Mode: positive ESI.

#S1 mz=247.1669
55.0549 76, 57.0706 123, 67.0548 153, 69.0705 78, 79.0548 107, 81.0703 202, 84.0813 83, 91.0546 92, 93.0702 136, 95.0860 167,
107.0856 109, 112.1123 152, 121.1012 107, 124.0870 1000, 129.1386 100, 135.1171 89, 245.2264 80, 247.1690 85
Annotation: Ion formula C12H19N6+; adduct and structure open. Eluted at 5.8 min.

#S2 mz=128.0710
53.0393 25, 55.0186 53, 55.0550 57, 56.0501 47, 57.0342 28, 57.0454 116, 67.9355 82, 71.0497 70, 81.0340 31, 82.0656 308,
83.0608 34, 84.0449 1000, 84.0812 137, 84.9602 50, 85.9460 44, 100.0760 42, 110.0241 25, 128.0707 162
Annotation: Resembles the [M+H-H2O]+ spectrum of 5-aminopentanoate (NCCCCC(=O)O, m/z 100.0757); the precursor differs by +CO. Ion formula C6H10NO2+. The scaffold is a hypothesis. Eluted at 6.3 min.

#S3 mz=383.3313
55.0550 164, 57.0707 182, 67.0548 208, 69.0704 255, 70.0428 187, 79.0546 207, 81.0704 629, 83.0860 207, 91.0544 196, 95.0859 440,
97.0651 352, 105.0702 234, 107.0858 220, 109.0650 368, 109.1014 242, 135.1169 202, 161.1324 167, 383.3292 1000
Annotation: Assigned ions: 95.0859 C7H11+, 81.0704 C6H9+. Level 3: related to the [M+H-H2O]+ ion of 4beta-hydroxy-cholesterol (LMST01010014), CC(C)CCCC(C)C1CCC2C3CC=C4C(O)C(O)CCC4(C)C3CCC12C, with -H2 (-2.0157 Da). Ion formula C27H43O+. The link is tentative. Eluted at 6.4 min.

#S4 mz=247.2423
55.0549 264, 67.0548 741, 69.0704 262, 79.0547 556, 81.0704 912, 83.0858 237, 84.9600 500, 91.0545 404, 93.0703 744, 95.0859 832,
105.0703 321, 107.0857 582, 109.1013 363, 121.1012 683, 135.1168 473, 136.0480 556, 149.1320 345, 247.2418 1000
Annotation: Fragment formulas: 121.1012 C9H13+, 107.0857 C8H11+, 95.0859 C7H11+, 93.0703 C7H9+, 81.0704 C6H9+, 67.0548 C5H7+. Ion formula C18H31+; adduct and structure open. Eluted at 6.8 min.

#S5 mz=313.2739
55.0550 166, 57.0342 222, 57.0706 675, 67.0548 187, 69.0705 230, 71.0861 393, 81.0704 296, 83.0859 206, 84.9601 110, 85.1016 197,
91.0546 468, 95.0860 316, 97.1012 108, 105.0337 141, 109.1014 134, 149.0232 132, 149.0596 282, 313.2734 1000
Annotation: Fragments: 95.0860 C7H11+, 91.0546 C7H7+, 71.0861 C5H11+, 57.0706 C4H9+. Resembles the [M+H-H2O]+ spectrum of MG 22:0 (m/z 397.3676); the precursor differs by -C6H12. Ion formula C19H37O3+. Treat the relationship as a lead only. Eluted at 6.9 min.

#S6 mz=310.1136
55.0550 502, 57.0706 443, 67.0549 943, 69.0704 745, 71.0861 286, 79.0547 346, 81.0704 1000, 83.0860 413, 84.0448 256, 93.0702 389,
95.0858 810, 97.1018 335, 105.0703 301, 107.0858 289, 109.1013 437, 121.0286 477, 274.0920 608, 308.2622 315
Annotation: Assigned ions: 95.0858 C7H11+, 81.0704 C6H9+, 69.0704 C5H9+, 67.0549 C5H7+. Ion C11H20NO9+, likely [M+H]+ of C11H19NO9; structure open. Likely class: Organooxygen compounds. Eluted at 7.0 min.
Ranked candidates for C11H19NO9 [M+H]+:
  N-acetylneuraminate, CC(=O)NC1C(O)CC(O)(C(=O)O)OC1C(O)C(O)CO: 0.30
  Aceneuramic acid, CC(=O)NC(C(O)CC(=O)C(=O)O)C(O)C(O)C(O)CO: 0.11
  CC(=O)NC(C(O)C(O)CO)C1OC(O)(C(=O)O)CC1O: 0.09
  CC(=O)NC1C(C(=O)O)OC(C(O)C(O)CO)C(O)C1O: 0.04
  CC(=O)NC1C(O)CC(O)(C(=O)O)OC(C(O)CO)C1O: 0.03
  other: 0.43

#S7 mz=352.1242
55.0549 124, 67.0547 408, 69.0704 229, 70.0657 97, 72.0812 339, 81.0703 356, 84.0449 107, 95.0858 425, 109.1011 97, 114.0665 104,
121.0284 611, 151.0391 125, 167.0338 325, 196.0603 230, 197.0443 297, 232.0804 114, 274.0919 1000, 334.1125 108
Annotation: Assigned ions: 274.0919 C11H16NO7+, 121.0284 C7H5O2+, 95.0858 C7H11+, 81.0703 C6H9+, 72.0812 C4H10N+, 67.0547 C5H7+. Ion C13H22NO10+, likely [M+H]+ of C13H21NO10; structure open. Likely class: Organooxygen compounds. Eluted at 7.0 min.
Ranked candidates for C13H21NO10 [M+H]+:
  N-Acetyl-9-O-acetylneuraminic acid, CC(=O)NC1C(O)CC(O)(C(=O)O)OC1C(O)C(O)COC(C)=O: 0.12
  CC(=O)NC1C(OC(C)=O)CC(O)(C(=O)O)OC1C(O)C(O)CO: 0.10
  7-O-Acetyl-N-acetylneuraminic acid, CC(=O)NC1C(O)CC(O)(C(=O)O)OC1C(OC(C)=O)C(O)CO: 0.04
  CC(=O)NC1C(O)CC(OC(C)=O)(C(=O)O)OC1C(O)C(O)CO: 0.03
  other: 0.71

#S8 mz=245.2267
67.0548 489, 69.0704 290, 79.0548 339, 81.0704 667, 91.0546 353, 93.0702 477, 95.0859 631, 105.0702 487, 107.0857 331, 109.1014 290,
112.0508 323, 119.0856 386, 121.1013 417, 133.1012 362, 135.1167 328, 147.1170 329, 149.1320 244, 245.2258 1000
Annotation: Fragment formulas: 121.1013 C9H13+, 105.0702 C8H9+, 95.0859 C7H11+, 93.0702 C7H9+, 81.0704 C6H9+, 67.0548 C5H7+. Formula only (level 4): ion C18H29+; adduct uncertain. Eluted at 7.2 min.

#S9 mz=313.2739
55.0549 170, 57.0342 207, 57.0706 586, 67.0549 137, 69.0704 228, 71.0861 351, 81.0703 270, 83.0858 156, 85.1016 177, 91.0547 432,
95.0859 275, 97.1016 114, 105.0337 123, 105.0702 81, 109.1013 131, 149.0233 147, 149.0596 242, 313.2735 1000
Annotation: Peaks explained: 95.0859 C7H11+, 91.0547 C7H7+, 71.0861 C5H11+, 57.0706 C4H9+. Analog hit: MG 12:0 | [M+H-H2O]+ | delta +56.0626 | +C4H8. That gives C19H37O3+. Reads as C4H8 more (longer chain). The link is tentative. Eluted at 7.2 min.

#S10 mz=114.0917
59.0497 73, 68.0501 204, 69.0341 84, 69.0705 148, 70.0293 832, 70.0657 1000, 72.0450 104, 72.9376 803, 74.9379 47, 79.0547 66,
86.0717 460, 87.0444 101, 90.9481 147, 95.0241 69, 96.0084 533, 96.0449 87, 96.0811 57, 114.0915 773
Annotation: Main product ions: 72.0450 C3H6NO+, 70.0657 C4H8N+, 70.0293 C3H4NO+, 69.0705 C5H9+, 69.0341 C4H5O+, 68.0501 C4H6N+. Ion formula C6H12NO+; adduct and structure open. May be an in-source fragment. Eluted at 7.3 min.

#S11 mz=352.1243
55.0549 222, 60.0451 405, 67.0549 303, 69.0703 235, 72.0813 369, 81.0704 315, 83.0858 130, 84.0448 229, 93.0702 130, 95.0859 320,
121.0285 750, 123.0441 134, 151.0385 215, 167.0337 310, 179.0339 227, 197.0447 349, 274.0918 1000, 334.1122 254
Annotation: Fragments: 274.0918 C11H16NO7+, 121.0285 C7H5O2+, 95.0859 C7H11+, 81.0704 C6H9+, 72.0813 C4H10N+, 60.0451 C2H6NO+. Ion formula C13H22NO10+; adduct and structure open. Likely class: Organooxygen compounds. Eluted at 7.4 min.

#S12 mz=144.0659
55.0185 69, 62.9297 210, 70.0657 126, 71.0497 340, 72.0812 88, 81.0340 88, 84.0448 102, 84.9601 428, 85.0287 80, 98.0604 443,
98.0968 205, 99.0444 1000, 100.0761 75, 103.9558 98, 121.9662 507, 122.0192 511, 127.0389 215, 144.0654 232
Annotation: Peaks explained: 127.0389 C6H7O3+, 99.0444 C5H7O2+, 71.0497 C4H7O+. Ion formula C6H10NO3+; adduct and structure open. Eluted at 7.5 min.

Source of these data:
Source: Mus musculus
Instrument: Q Exactive Plus
Health: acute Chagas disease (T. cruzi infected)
Material: large intestine tissue
Intestine segment position: C
Time: 10 days of treatment
Treatment: carnitine
Title: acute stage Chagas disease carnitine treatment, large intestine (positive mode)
